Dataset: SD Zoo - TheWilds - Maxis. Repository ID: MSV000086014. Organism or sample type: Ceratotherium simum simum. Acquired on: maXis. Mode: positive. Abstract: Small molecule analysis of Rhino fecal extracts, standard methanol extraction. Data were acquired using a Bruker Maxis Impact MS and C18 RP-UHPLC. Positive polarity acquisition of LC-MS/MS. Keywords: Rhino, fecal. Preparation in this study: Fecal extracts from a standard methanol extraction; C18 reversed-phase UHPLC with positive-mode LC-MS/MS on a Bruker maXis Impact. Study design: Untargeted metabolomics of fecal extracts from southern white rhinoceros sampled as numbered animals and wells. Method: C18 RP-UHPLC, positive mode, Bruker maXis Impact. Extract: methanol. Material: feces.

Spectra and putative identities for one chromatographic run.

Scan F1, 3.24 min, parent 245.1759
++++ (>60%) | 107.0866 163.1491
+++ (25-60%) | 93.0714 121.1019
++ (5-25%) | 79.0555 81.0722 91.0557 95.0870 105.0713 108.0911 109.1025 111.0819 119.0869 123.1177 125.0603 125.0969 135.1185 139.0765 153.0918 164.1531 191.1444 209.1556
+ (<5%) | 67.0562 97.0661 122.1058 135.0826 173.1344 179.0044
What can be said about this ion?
C13H25O4+; most likely C13H24O4 as [M+H]+. No structure assigned. Likely class: Prenol lipids. Confidence 0.95.
Annotated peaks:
  m/z 67.0562 C5H7+
  m/z 79.0555 C6H7+
  m/z 81.0722 C6H9+
  m/z 91.0557 C7H7+
  m/z 93.0714 C7H9+
  m/z 95.0870 C7H11+
  m/z 97.0661 C6H9O+
  m/z 105.0713 C8H9+
  m/z 107.0866 C8H11+
  m/z 109.1025 C8H13+
  m/z 111.0819 C7H11O+
  m/z 119.0869 C9H11+
  m/z 121.1019 C9H13+
  m/z 123.1177 C9H15+
  m/z 125.0603 C7H9O2+
  m/z 125.0969 C8H13O+
  m/z 135.1185 C10H15+
  m/z 163.1491 C12H19+
  m/z 191.1444 C13H19O+
  m/z 209.1556 C13H21O2+

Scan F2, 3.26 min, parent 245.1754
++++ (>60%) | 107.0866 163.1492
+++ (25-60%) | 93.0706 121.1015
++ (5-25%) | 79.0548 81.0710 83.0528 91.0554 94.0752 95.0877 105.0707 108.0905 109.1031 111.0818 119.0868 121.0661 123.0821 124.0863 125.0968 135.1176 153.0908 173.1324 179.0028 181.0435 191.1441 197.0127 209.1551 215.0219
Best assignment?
C13H25O4+; most likely C13H24O4 as [M+H]+. No structure assigned. Confidence 0.92.
Annotated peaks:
  m/z 79.0548 C6H7+
  m/z 81.0710 C6H9+
  m/z 91.0554 C7H7+
  m/z 93.0706 C7H9+
  m/z 95.0877 C7H11+
  m/z 105.0707 C8H9+
  m/z 107.0866 C8H11+
  m/z 109.1031 C8H13+
  m/z 111.0818 C7H11O+
  m/z 119.0868 C9H11+
  m/z 121.0661 C8H9O+
  m/z 121.1015 C9H13+
  m/z 123.0821 C8H11O+
  m/z 125.0968 C8H13O+
  m/z 135.1176 C10H15+
  m/z 163.1492 C12H19+
  m/z 173.1324 C13H17+
  m/z 191.1441 C13H19O+
  m/z 209.1551 C13H21O2+

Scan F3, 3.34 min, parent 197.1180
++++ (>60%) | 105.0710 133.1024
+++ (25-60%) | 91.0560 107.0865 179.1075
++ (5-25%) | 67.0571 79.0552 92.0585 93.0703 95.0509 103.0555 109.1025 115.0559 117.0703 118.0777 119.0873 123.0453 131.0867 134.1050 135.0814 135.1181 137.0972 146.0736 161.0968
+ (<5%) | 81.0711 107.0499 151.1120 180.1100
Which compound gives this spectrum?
[M+H]+ of Loliolide (C11H16O3); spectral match. OC1CC(C)(C)C2=CC(=O)OC2(C)C1. (Organoheterocyclic compounds > Benzofurans).
Annotated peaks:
  m/z 79.0552 C6H7+
  m/z 81.0711 C6H9+
  m/z 91.0560 C7H7+
  m/z 93.0703 C7H9+
  m/z 95.0509 C6H7O+
  m/z 103.0555 C8H7+
  m/z 105.0710 C8H9+
  m/z 107.0499 C7H7O+
  m/z 107.0865 C8H11+
  m/z 109.1025 C8H13+
  m/z 115.0559 C9H7+
  m/z 117.0703 C9H9+
  m/z 119.0873 C9H11+
  m/z 131.0867 C10H11+
  m/z 133.1024 C10H13+
  m/z 135.0814 C9H11O+
  m/z 135.1181 C10H15+
  m/z 137.0972 C9H13O+
  m/z 151.1120 C10H15O+
  m/z 161.0968 C11H13O+
  m/z 179.1075 C11H15O2+

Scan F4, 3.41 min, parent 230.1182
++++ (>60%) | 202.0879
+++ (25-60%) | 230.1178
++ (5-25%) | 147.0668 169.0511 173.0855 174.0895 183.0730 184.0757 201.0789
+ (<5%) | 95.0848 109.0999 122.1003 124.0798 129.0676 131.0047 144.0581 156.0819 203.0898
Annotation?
C14H16NO2+; most likely C14H15NO2 as [M+H]+. No structure assigned. Confidence 0.98.
Annotated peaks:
  m/z 184.0757 C12H10NO+
  m/z 202.0879 C12H12NO2+
  m/z 230.1178 C14H16NO2+ precursor

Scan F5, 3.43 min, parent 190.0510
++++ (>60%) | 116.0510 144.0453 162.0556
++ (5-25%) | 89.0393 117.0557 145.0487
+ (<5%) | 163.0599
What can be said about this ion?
Kynurenic acid, C10H7NO3, [M+H]+, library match (level 2). SMILES O=C(O)c1cc(=O)c2ccccc2[nH]1. (Quinolines and derivatives).
Annotated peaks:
  m/z 89.0393 C7H5+
  m/z 116.0510 C8H6N+
  m/z 144.0453 C9H6NO+
  m/z 162.0556 C9H8NO2+

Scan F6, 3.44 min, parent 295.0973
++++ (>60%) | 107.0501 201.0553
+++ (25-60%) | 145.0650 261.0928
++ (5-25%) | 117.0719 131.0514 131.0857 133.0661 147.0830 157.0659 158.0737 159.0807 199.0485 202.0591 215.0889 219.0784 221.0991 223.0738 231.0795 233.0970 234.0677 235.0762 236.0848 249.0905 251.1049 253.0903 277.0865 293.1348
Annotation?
Composition C18H15O4+; not identified further. Confidence 0.99.
Annotated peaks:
  m/z 107.0501 C7H7O+
  m/z 117.0719 C9H9+
  m/z 131.0514 C9H7O+
  m/z 131.0857 C10H11+
  m/z 133.0661 C9H9O+
  m/z 145.0650 C10H9O+
  m/z 147.0830 C10H11O+
  m/z 157.0659 C11H9O+
  m/z 159.0807 C11H11O+
  m/z 201.0553 C12H9O3+
  m/z 215.0889 C17H11+
  m/z 221.0991 C16H13O+
  m/z 231.0795 C17H11O+
  m/z 233.0970 C17H13O+
  m/z 235.0762 C16H11O2+
  m/z 249.0905 C17H13O2+
  m/z 253.0903 C16H13O3+
  m/z 277.0865 C18H13O3+

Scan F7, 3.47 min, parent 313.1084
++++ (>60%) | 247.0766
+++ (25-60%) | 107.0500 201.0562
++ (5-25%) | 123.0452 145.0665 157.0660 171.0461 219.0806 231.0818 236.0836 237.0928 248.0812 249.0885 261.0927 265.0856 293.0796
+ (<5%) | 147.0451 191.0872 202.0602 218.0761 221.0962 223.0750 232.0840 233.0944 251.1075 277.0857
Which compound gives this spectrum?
Composition C18H17O5+; not identified further. Confidence 0.92.
Annotated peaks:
  m/z 107.0500 C7H7O+
  m/z 145.0665 C10H9O+
  m/z 157.0660 C11H9O+
  m/z 171.0461 C11H7O2+
  m/z 191.0872 C15H11+
  m/z 201.0562 C12H9O3+
  m/z 219.0806 C16H11O+
  m/z 221.0962 C16H13O+
  m/z 223.0750 C15H11O2+
  m/z 231.0818 C17H11O+
  m/z 237.0928 C16H13O2+
  m/z 247.0766 C17H11O2+
  m/z 251.1075 C17H15O2+
  m/z 265.0856 C17H13O3+

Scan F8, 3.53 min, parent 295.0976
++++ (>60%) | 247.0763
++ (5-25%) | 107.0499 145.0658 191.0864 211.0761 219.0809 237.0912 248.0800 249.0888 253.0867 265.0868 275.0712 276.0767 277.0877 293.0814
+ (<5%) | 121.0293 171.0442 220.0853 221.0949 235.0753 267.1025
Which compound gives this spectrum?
Composition C18H15O4+; not identified further. Confidence 0.99.
Annotated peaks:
  m/z 107.0499 C7H7O+
  m/z 145.0658 C10H9O+
  m/z 191.0864 C15H11+
  m/z 211.0761 C14H11O2+
  m/z 219.0809 C16H11O+
  m/z 237.0912 C16H13O2+
  m/z 247.0763 C17H11O2+
  m/z 253.0867 C16H13O3+
  m/z 265.0868 C17H13O3+
  m/z 267.1025 C17H15O3+
  m/z 277.0877 C18H13O3+

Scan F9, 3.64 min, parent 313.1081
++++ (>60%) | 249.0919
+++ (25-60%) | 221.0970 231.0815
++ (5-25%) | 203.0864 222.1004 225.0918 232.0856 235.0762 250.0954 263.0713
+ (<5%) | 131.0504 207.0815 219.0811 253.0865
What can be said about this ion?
C18H17O5+; most likely C18H16O5 as [M+H]+. No structure assigned. Confidence 0.97.
Annotated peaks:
  m/z 131.0504 C9H7O+
  m/z 203.0864 C16H11+
  m/z 207.0815 C15H11O+
  m/z 221.0970 C16H13O+
  m/z 225.0918 C15H13O2+
  m/z 231.0815 C17H11O+
  m/z 235.0762 C16H11O2+
  m/z 249.0919 C17H13O2+
  m/z 253.0865 C16H13O3+
  m/z 263.0713 C17H11O3+

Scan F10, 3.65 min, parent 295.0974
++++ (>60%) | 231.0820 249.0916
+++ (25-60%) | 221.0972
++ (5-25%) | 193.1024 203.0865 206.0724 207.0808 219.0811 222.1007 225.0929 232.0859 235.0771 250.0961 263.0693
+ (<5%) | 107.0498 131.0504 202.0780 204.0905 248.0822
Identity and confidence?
Composition C18H15O4+; not identified further. Confidence 1.00.
Annotated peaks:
  m/z 107.0498 C7H7O+
  m/z 131.0504 C9H7O+
  m/z 193.1024 C15H13+
  m/z 203.0865 C16H11+
  m/z 207.0808 C15H11O+
  m/z 219.0811 C16H11O+
  m/z 221.0972 C16H13O+
  m/z 225.0929 C15H13O2+
  m/z 231.0820 C17H11O+
  m/z 235.0771 C16H11O2+
  m/z 249.0916 C17H13O2+
  m/z 263.0693 C17H11O3+

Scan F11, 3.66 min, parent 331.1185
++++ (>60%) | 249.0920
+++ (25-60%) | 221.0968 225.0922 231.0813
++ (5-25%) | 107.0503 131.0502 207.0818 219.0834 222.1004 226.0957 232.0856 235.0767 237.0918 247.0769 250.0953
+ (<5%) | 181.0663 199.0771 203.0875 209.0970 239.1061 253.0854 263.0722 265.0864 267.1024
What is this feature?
C18H19O6+; most likely C18H18O6 as [M+H]+. No structure assigned. Confidence 0.96.
Annotated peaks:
  m/z 107.0503 C7H7O+
  m/z 131.0502 C9H7O+
  m/z 203.0875 C16H11+
  m/z 207.0818 C15H11O+
  m/z 219.0834 C16H11O+
  m/z 221.0968 C16H13O+
  m/z 225.0922 C15H13O2+
  m/z 231.0813 C17H11O+
  m/z 235.0767 C16H11O2+
  m/z 237.0918 C16H13O2+
  m/z 247.0769 C17H11O2+
  m/z 249.0920 C17H13O2+
  m/z 263.0722 C17H11O3+
  m/z 267.1024 C17H15O3+

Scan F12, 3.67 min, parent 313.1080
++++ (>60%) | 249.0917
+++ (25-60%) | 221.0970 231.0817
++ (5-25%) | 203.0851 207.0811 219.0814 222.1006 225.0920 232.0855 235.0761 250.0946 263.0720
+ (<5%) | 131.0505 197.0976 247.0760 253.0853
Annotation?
C18H17O5+; most likely C18H16O5 as [M+H]+. No structure assigned. Confidence 0.97.
Annotated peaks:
  m/z 131.0505 C9H7O+
  m/z 203.0851 C16H11+
  m/z 207.0811 C15H11O+
  m/z 219.0814 C16H11O+
  m/z 221.0970 C16H13O+
  m/z 225.0920 C15H13O2+
  m/z 231.0817 C17H11O+
  m/z 235.0761 C16H11O2+
  m/z 249.0917 C17H13O2+
  m/z 253.0853 C16H13O3+
  m/z 263.0720 C17H11O3+

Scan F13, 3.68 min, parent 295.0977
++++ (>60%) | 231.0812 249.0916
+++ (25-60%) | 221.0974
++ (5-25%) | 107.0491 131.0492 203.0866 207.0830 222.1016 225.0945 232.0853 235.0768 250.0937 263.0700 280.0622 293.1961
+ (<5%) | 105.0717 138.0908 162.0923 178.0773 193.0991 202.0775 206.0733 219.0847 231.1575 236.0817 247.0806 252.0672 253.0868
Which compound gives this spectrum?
Composition C18H15O4+; not identified further. Confidence 1.00.
Annotated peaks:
  m/z 107.0491 C7H7O+
  m/z 131.0492 C9H7O+
  m/z 203.0866 C16H11+
  m/z 207.0830 C15H11O+
  m/z 219.0847 C16H11O+
  m/z 221.0974 C16H13O+
  m/z 225.0945 C15H13O2+
  m/z 231.0812 C17H11O+
  m/z 235.0768 C16H11O2+
  m/z 249.0916 C17H13O2+
  m/z 253.0868 C16H13O3+
  m/z 263.0700 C17H11O3+

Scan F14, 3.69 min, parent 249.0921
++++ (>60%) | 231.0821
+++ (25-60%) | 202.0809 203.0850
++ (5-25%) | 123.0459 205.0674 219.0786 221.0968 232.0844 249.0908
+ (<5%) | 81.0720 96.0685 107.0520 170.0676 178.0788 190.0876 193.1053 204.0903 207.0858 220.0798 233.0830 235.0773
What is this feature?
Composition C17H13O2+; not identified further. Confidence 1.00.
Annotated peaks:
  m/z 203.0850 C16H11+
  m/z 205.0674 C15H9O+
  m/z 221.0968 C16H13O+
  m/z 231.0821 C17H11O+
  m/z 235.0773 C16H11O2+
  m/z 249.0908 C17H13O2+ precursor

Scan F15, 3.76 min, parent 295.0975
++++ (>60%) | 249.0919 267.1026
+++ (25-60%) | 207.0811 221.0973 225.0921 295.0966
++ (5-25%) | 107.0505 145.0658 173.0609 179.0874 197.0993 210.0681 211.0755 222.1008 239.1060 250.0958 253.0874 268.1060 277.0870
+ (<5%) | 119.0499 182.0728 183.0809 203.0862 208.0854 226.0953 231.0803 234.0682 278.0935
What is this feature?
Composition C18H15O4+; not identified further. Confidence 1.00.
Annotated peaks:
  m/z 107.0505 C7H7O+
  m/z 145.0658 C10H9O+
  m/z 173.0609 C11H9O2+
  m/z 179.0874 C14H11+
  m/z 183.0809 C13H11O+
  m/z 197.0993 C14H13O+
  m/z 203.0862 C16H11+
  m/z 207.0811 C15H11O+
  m/z 211.0755 C14H11O2+
  m/z 221.0973 C16H13O+
  m/z 225.0921 C15H13O2+
  m/z 231.0803 C17H11O+
  m/z 239.1060 C16H15O2+
  m/z 249.0919 C17H13O2+
  m/z 253.0874 C16H13O3+
  m/z 267.1026 C17H15O3+
  m/z 277.0870 C18H13O3+
  m/z 295.0966 C18H15O4+ precursor

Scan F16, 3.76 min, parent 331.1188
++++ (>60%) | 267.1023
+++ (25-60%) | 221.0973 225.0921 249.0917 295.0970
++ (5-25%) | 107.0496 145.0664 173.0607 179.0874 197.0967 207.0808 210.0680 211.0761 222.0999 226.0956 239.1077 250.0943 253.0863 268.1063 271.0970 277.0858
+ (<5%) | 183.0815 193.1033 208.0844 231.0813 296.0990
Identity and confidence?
C18H19O6+; most likely C18H18O6 as [M+H]+. No structure assigned. Confidence 1.00.
Annotated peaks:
  m/z 107.0496 C7H7O+
  m/z 145.0664 C10H9O+
  m/z 173.0607 C11H9O2+
  m/z 179.0874 C14H11+
  m/z 193.1033 C15H13+
  m/z 197.0967 C14H13O+
  m/z 207.0808 C15H11O+
  m/z 211.0761 C14H11O2+
  m/z 221.0973 C16H13O+
  m/z 225.0921 C15H13O2+
  m/z 239.1077 C16H15O2+
  m/z 249.0917 C17H13O2+
  m/z 253.0863 C16H13O3+
  m/z 267.1023 C17H15O3+
  m/z 271.0970 C16H15O4+
  m/z 277.0858 C18H13O3+
  m/z 295.0970 C18H15O4+

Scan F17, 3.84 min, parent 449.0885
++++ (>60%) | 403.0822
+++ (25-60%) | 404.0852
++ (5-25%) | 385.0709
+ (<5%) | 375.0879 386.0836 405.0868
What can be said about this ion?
C24H17O9+; most likely C24H16O9 as [M+H]+. No structure assigned. Confidence 0.97.
Candidates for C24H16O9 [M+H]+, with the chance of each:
  CC(C(=O)O)c1c(O)cc2c(c1C(=O)O)C1(OC(=O)c3ccccc31)c1ccc(O)cc1O2 4%
  11-O-Demethyl-6-deoxypradinone I, Cc1cc2c(c(O)c1C(=O)O)-c1c(cc3c(c1O)C(=O)c1cc(O)cc(O)c1C3=O)CC2O 4%
  CC(C(=O)O)c1ccc2c(c1C(=O)O)C(=O)OC21c2ccc(O)cc2Oc2cc(O)ccc21 4%
  none of these 88%
Annotated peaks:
  m/z 385.0709 C23H13O6+
  m/z 403.0822 C23H15O7+

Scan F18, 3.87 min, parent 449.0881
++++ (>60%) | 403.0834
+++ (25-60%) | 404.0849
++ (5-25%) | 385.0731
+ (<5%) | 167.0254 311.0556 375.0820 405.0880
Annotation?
C24H17O9+; most likely C24H16O9 as [M+H]+. No structure assigned. Confidence 0.96.
Candidates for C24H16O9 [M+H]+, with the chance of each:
  CC(C(=O)O)c1c(O)cc2c(c1C(=O)O)C1(OC(=O)c3ccccc31)c1ccc(O)cc1O2 4%
  11-O-Demethyl-6-deoxypradinone I, Cc1cc2c(c(O)c1C(=O)O)-c1c(cc3c(c1O)C(=O)c1cc(O)cc(O)c1C3=O)CC2O 4%
  CC(C(=O)O)c1ccc2c(c1C(=O)O)C(=O)OC21c2ccc(O)cc2Oc2cc(O)ccc21 4%
  none of these 88%
Annotated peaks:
  m/z 385.0731 C23H13O6+
  m/z 403.0834 C23H15O7+

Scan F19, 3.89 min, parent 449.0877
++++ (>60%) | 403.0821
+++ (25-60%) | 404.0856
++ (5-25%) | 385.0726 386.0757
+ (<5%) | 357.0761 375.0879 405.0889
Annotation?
C24H17O9+; most likely C24H16O9 as [M+H]+. No structure assigned. Confidence 0.98.
Candidates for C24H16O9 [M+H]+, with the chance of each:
  CC(C(=O)O)c1c(O)cc2c(c1C(=O)O)C1(OC(=O)c3ccccc31)c1ccc(O)cc1O2 4%
  11-O-Demethyl-6-deoxypradinone I, Cc1cc2c(c(O)c1C(=O)O)-c1c(cc3c(c1O)C(=O)c1cc(O)cc(O)c1C3=O)CC2O 4%
  CC(C(=O)O)c1ccc2c(c1C(=O)O)C(=O)OC21c2ccc(O)cc2Oc2cc(O)ccc21 4%
  none of these 88%
Annotated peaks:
  m/z 375.0879 C22H15O6+
  m/z 385.0726 C23H13O6+
  m/z 403.0821 C23H15O7+

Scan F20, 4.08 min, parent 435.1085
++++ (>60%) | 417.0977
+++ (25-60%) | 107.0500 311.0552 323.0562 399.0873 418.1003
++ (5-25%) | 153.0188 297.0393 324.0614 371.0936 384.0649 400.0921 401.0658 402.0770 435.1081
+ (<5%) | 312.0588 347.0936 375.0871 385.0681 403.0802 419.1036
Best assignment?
C24H19O8+; most likely C24H18O8 as [M+H]+. No structure assigned. Confidence 0.94.
Annotated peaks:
  m/z 107.0500 C7H7O+
  m/z 153.0188 C7H5O4+
  m/z 297.0393 C16H9O6+
  m/z 311.0552 C17H11O6+
  m/z 323.0562 C18H11O6+
  m/z 371.0936 C23H15O5+
  m/z 399.0873 C24H15O6+
  m/z 401.0658 C23H13O7+
  m/z 417.0977 C24H17O7+
  m/z 435.1081 C24H19O8+ precursor

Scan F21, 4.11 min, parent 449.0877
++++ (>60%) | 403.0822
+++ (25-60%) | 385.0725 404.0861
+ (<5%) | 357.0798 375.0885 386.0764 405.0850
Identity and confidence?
C24H17O9+; most likely C24H16O9 as [M+H]+. No structure assigned. Confidence 0.98.
Candidates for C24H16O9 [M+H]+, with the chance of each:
  CC(C(=O)O)c1c(O)cc2c(c1C(=O)O)C1(OC(=O)c3ccccc31)c1ccc(O)cc1O2 4%
  11-O-Demethyl-6-deoxypradinone I, Cc1cc2c(c(O)c1C(=O)O)-c1c(cc3c(c1O)C(=O)c1cc(O)cc(O)c1C3=O)CC2O 4%
  CC(C(=O)O)c1ccc2c(c1C(=O)O)C(=O)OC21c2ccc(O)cc2Oc2cc(O)ccc21 4%
  none of these 88%
Annotated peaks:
  m/z 375.0885 C22H15O6+
  m/z 385.0725 C23H13O6+
  m/z 403.0822 C23H15O7+

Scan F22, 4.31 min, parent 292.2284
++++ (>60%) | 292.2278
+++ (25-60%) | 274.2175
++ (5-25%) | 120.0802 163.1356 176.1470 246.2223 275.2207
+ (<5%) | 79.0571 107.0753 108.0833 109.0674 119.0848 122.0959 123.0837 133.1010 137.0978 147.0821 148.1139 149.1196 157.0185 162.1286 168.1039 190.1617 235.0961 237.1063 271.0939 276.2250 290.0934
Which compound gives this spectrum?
C18H30NO2+; most likely C18H29NO2 as [M+H]+. No structure assigned. Confidence 0.95.
Annotated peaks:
  m/z 119.0848 C9H11+
  m/z 120.0802 C8H10N+
  m/z 122.0959 C8H12N+
  m/z 133.1010 C10H13+
  m/z 137.0978 C9H13O+
  m/z 148.1139 C10H14N+
  m/z 162.1286 C11H16N+
  m/z 168.1039 C9H14NO2+
  m/z 190.1617 C13H20N+
  m/z 246.2223 C17H28N+
  m/z 274.2175 C18H28NO+
  m/z 292.2278 C18H30NO2+ precursor
